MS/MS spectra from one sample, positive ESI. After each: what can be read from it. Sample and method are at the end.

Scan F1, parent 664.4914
ms2 = [(193.189, 510), (209.113, 479), (219.096, 746), (233.174, 671, "C12H25O4+"), (268.276, 616), (279.201, 547), (299.265, 460), (407.368, 429), (422.261, 516), (423.171, 516), (429.287, 497), (453.224, 417), (467.457, 784), (495.266, 753), (496.260, 485), (523.469, 10000, "C33H63O4+ (C2H8NO4P lost)"), (524.478, 5679), (525.479, 877), (534.439, 442), (551.324, 622), (552.330, 671), (564.278, 485), (574.392, 833), (634.386, 721), (649.427, 578), (654.028, 510), (661.629, 1014), (662.558, 678)]
-> Fragments are those of a phosphatidylethanolamine. Mass fits PE 30:0, C35H70NO8P, as [M+H]+. Only the total of carbons and double bonds is known. RT = 690 s

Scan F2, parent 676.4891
ms2 = [(219.202, 1516), (225.214, 1132), (226.901, 1289), (235.072, 1411, "C9H16O5P+"), (281.120, 1847), (283.258, 1202), (285.239, 1150), (288.203, 1864), (299.258, 3538, "C18H35O3+"), (300.288, 1638, "C18H38NO2+"), (313.192, 1289, "C17H30O3P+"), (385.184, 1185), (392.402, 1237), (421.381, 1428, "C24H54O3P+"), (458.286, 1447, "C20H45NO8P+"), (535.472, 10000, "C34H63O4+ (C2H8NO4P lost)"), (536.474, 1742), (537.310, 2003), (538.344, 1794), (551.335, 6045), (590.473, 1185), (607.383, 2544), (652.452, 2230), (659.605, 1219), (663.463, 1447), (673.552, 1167), (674.486, 1185), (674.655, 1708)]
-> Lipid: PE 31:1 (C36H70NO8P, [M+H]+). RT = 687 s

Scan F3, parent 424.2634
ms2 = [(181.062, 204), (181.097, 356), (193.077, 402), (194.071, 284), (223.112, 3018, "C16H15O+"), (224.118, 620), (225.126, 1790, "C16H17O+ (C14H17N lost)"), (251.143, 10000, "C18H19O+ (C12H15N lost)"), (251.190, 235), (252.148, 2209), (252.270, 237), (253.151, 225), (301.158, 1616, "C22H21O+ (C8H13N lost)"), (302.161, 596), (329.190, 2296, "C24H25O+ (C6H9N lost)"), (330.189, 925), (337.218, 274), (342.189, 297), (377.351, 235), (388.395, 204), (391.232, 204), (422.255, 237), (422.373, 392)]
-> Likely formula C30H30O ([M+NH4]+, ion C30H34NO+). RT = 488 s.
Possible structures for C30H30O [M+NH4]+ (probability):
  2,4,6-tris(1-phenylethyl)phenol, CC(c1ccccc1)c1cc(C(C)c2ccccc2)c(O)c(C(C)c2ccccc2)c1: 0.29
  2,3,6-tris(1-phenylethyl)phenol, CC(c1ccccc1)c1ccc(C(C)c2ccccc2)c(C(C)c2ccccc2)c1O: 0.08
  2,4,5-tris(1-phenylethyl)phenol, CC(c1ccccc1)c1cc(C(C)c2ccccc2)c(C(C)c2ccccc2)cc1O: 0.07
  something else: 0.56

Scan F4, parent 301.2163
ms2 = [(171.117, 391), (173.133, 6450, "C13H17+ (C7H12O2 lost)"), (174.136, 1140), (181.101, 472), (183.117, 389), (185.133, 10000, "C14H17+ (C6H12O2 lost)"), (186.137, 1121), (187.146, 586), (195.117, 391), (197.134, 544), (199.148, 3494, "C15H19+ (C5H10O2 lost)"), (200.153, 480), (201.162, 291), (211.154, 341), (213.165, 3098, "C16H21+ (C4H8O2 lost)"), (214.166, 577), (215.143, 391), (223.146, 900), (224.154, 312), (225.159, 396), (226.169, 263), (241.159, 644, "C17H21O+ (C3H8O lost)"), (241.192, 377), (253.196, 465, "C19H25+ (CH4O2 lost)"), (255.211, 2120, "C19H27+ (CH2O2 lost)"), (256.213, 455), (265.195, 219), (283.206, 362)]
-> The ion is C20H29O2+. RT = 433 s

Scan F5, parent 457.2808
ms2 = [(175.076, 434, "C11H11O2+"), (175.112, 537, "C12H15O+"), (193.086, 277), (193.122, 1107, "C12H17O2+"), (194.126, 211), (203.070, 203), (211.133, 10000, "C12H19O3+"), (212.137, 1311), (221.081, 942, "C12H13O4+"), (229.144, 2781, "C12H21O4+"), (230.150, 362), (293.175, 307), (339.180, 507, "C18H27O6+ (C6H14O2 lost)")]
-> The ion is C24H41O8+. RT = 410 s

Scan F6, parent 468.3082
ms2 = [(172.095, 414), (198.966, 759), (216.059, 290), (242.965, 596), (244.957, 395), (257.198, 387), (264.912, 252), (267.069, 426), (277.977, 302), (279.115, 430), (289.273, 259), (290.085, 329), (296.296, 2551, "C19H38NO+ (C3H9O6P lost)"), (297.291, 275), (311.090, 891), (312.108, 256), (327.290, 10000, "C20H39O3+ (C2H8NO4P lost)"), (328.293, 1649), (343.029, 248), (355.079, 1212), (374.163, 287), (395.286, 298), (408.291, 263), (409.188, 232), (416.204, 434), (435.186, 306), (442.084, 461), (450.298, 283)]
-> lysophosphatidylethanolamine; LPE 17:0; C22H46NO7P; [M+H]+. The spectrum gives chain length, not branching or attachment site. RT = 403 s

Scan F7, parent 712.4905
ms2 = [(177.130, 1064), (213.164, 1075, "C16H21+"), (287.196, 2979), (299.256, 2477), (311.257, 1464, "C19H35O3+"), (312.264, 1034), (401.207, 1013, "C20H34O6P+"), (402.234, 962), (431.222, 2385), (467.241, 1433, "C24H38NO6P+•"), (517.832, 1177), (535.472, 3655, "C34H63O4+ (C5H8NO4P lost)"), (549.485, 4719, "C35H65O4+ (C4H6NO4P lost)"), (550.498, 4187), (557.461, 2517), (558.445, 1228), (569.443, 2006), (571.473, 9316, "C37H63O4+ (C2H8NO4P lost)"), (572.476, 4197), (574.470, 1064), (591.493, 2201), (592.498, 1924, "C37H69O3P+•"), (655.427, 1791), (669.443, 5986), (670.465, 1013), (708.462, 2539), (709.461, 10000), (710.471, 2661)]
-> Level 3: PE 34:4 | C39H70NO8P | [M+H]+. Only the total of carbons and double bonds is known. RT = 723 s

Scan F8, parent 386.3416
ms2 = [(177.164, 79, "C13H21+"), (189.163, 186, "C14H21+ (C12H23NO lost)"), (259.242, 112, "C19H31+ (C7H13NO lost)"), (269.230, 61), (287.238, 70), (304.264, 1547, "C20H34NO+ (C6H10 lost)"), (305.265, 226), (386.341, 10000, "C26H44NO+ precursor")]
-> Likely formula C26H43NO ([M+H]+, ion C26H44NO+). RT = 549 s.
Possible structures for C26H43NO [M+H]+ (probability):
  CC1CCC2C(CCC3C2CCC2(C)C(C(=O)NC4CCCCC4)CCC32)C1: 0.05
  CCC1(C)CC=C2C(CCC3C(C)(C(=O)NC4CCCCC4)CCCC23C)C1 (in silico): 0.05
  C=C1CCC2C(CC)(CCC3C(C)(C(=O)NC4CCCCC4)CCCC23C)C1: 0.03
  something else: 0.87

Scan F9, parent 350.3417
ms2 = [(266.251, 202), (268.263, 10000, "C17H34NO+ (C6H10 lost)"), (269.268, 1655), (270.272, 258), (350.341, 2106, "C23H44NO+ precursor")]
-> The ion is C23H44NO+. RT = 551 s

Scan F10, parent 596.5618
ms2 = [(175.018, 401), (178.156, 249), (219.004, 314), (219.203, 222), (220.096, 384), (231.083, 519), (320.300, 484), (326.305, 10000, "C20H40NO2+"), (327.308, 3176), (328.311, 641), (340.324, 227), (344.317, 2234, "C20H42NO3+"), (362.338, 515), (397.278, 271), (400.091, 353), (400.263, 367), (433.368, 375), (456.274, 240), (504.090, 349), (531.264, 218), (536.597, 288), (564.543, 310), (579.572, 218), (593.513, 489), (593.621, 288), (594.346, 279), (594.526, 345), (594.580, 445)]
-> The ion is C37H74NO4+. RT = 718 s

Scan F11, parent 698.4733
ms2 = [(233.176, 950), (268.131, 838), (291.211, 838, "C22H27+"), (293.121, 884), (295.205, 922, "C21H27O+"), (299.254, 3557), (359.022, 1406), (401.207, 2113), (413.207, 1425, "C19H35NaO6P+"), (522.485, 959), (523.474, 1638, "C33H63O4+ (C3H7NNaO4P lost)"), (528.350, 810), (529.358, 1499), (535.470, 7114), (536.481, 4683), (537.477, 1360), (538.311, 2720), (545.454, 1118), (557.448, 10000), (558.458, 3120), (561.484, 1425, "C34H66NaO4+ (C2H4NO4P lost)"), (575.461, 1136, "C34H64NaO5+ (C2H6NO3P lost)"), (575.516, 1937), (597.489, 1238), (607.386, 1043), (643.425, 1052), (655.438, 1537), (677.491, 1006)]
-> Lipid PE 31:1 (C36H70NO8P, [M+Na]+); chains and positions are not fixed. This ion alone may not settle the call. RT = 722 s

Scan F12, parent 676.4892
ms2 = [(173.055, 660), (207.210, 798, "C15H27+"), (217.048, 837, "C5H14O7P+"), (223.142, 818), (227.064, 739), (229.162, 1172), (237.224, 828), (248.248, 759), (269.273, 1300), (299.261, 2729, "C21H33N+•"), (300.264, 877), (339.172, 739, "C18H28O4P+"), (358.304, 2030), (401.212, 670), (409.301, 946), (418.212, 709), (423.193, 1015), (424.301, 1044), (452.265, 906), (523.471, 1212, "C33H63O4+ (C3H8NO4P lost)"), (535.473, 10000, "C34H63O4+ (C2H8NO4P lost)"), (536.483, 3171), (537.481, 699), (647.407, 1941), (673.515, 1035), (673.558, 1005), (674.429, 837), (674.656, 946)]
-> [M+H]+ of PE 31:1, C36H70NO8P (rule-based lipid annotation). Sum composition; the individual chains are not resolved. RT = 675 s

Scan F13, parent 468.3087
ms2 = [(188.111, 314), (191.058, 249), (198.964, 1418), (231.171, 269), (242.955, 599), (249.056, 265), (250.014, 308), (256.111, 262), (271.261, 216), (280.134, 223), (283.039, 314), (296.295, 1025, "C19H38NO+ (C3H9O6P lost)"), (297.299, 314), (311.093, 334), (319.125, 259), (327.289, 10000, "C20H39O3+ (C2H8NO4P lost)"), (328.292, 1543), (330.086, 259), (338.196, 275), (345.190, 239), (355.079, 616), (367.114, 223), (391.026, 216), (391.963, 239), (411.819, 311), (425.085, 357), (435.213, 282), (446.987, 229)]
-> Level 3: LPE 17:0 | C22H46NO7P | [M+H]+. The spectrum gives chain length, not branching or attachment site. RT = 404 s

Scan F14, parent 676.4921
ms2 = [(177.167, 1065), (213.089, 824, "C7H18O5P+"), (219.213, 1125), (253.143, 1035, "C14H21O4+"), (269.259, 1669), (279.097, 834), (299.259, 4141, "C18H35O3+"), (312.257, 784), (353.267, 955, "C21H37O4+"), (433.270, 774, "C22H42O6P+"), (465.356, 955, "C28H49O5+"), (471.338, 844), (483.346, 934), (484.782, 774), (495.264, 7114), (535.472, 10000, "C34H63O4+ (C2H8NO4P lost)"), (536.476, 2412), (537.476, 884), (538.320, 804), (538.495, 784), (540.350, 1035), (551.326, 5898), (563.372, 854, "C29H56O8P+ (C7H15N lost)"), (607.398, 4753), (615.583, 774), (663.458, 2825), (673.643, 1136), (674.443, 1136)]
-> PE 31:1, C36H70NO8P, [M+H]+; phosphatidylethanolamine by its class-specific fragments. RT = 677 s

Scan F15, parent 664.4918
ms2 = [(196.118, 406, "C7H18NO5+"), (201.160, 347), (216.133, 360), (219.099, 602), (219.174, 2866, "C15H23O+"), (245.095, 1724), (268.264, 813, "C17H34NO+"), (269.270, 529), (299.254, 631), (299.283, 415), (301.064, 1473), (301.158, 584), (362.344, 462), (386.349, 377), (449.403, 411), (483.268, 2795), (484.269, 1042), (495.256, 385), (521.440, 373), (523.471, 10000, "C33H63O4+ (C2H8NO4P lost)"), (524.476, 4380), (525.471, 559), (551.320, 525), (603.490, 652), (633.390, 822), (661.523, 411), (661.576, 394), (662.575, 517)]
-> phosphatidylethanolamine; PE 30:0; C35H70NO8P; [M+H]+. RT = 720 s

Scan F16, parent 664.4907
ms2 = [(201.044, 407), (219.176, 2529), (220.188, 300), (225.217, 450), (236.137, 454), (239.239, 284), (252.111, 423), (268.264, 1364, "C17H34NO+"), (269.258, 308), (299.254, 1458), (301.062, 944), (301.266, 316), (302.160, 292), (313.273, 328), (385.168, 284), (427.299, 284), (439.207, 462), (441.340, 344), (448.296, 403), (483.263, 3010), (484.268, 679), (523.473, 10000, "C33H63O4+ (C2H8NO4P lost)"), (524.475, 3362), (525.479, 1229), (591.380, 371), (603.515, 435), (633.393, 367), (635.422, 383)]
-> PE 30:0, C35H70NO8P, [M+H]+; phosphatidylethanolamine by its class-specific fragments. RT = 721 s

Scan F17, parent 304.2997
ms2 = [(212.237, 10000, "C14H30N+ (C7H8 lost)"), (213.241, 1545), (302.247, 264), (304.299, 5938, "C21H38N+ precursor")]
-> [M]+ of C21H38N: Benzododecinium, CCCCCCCCCCCC[N+](C)(C)Cc1ccccc1, or an isomer much like it. RT = 390 s.
Possible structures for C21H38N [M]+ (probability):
  Benzododecinium, CCCCCCCCCCCC[N+](C)(C)Cc1ccccc1: 0.94
  something else: 0.06

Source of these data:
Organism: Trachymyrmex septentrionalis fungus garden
Instrument: maXis
Sample: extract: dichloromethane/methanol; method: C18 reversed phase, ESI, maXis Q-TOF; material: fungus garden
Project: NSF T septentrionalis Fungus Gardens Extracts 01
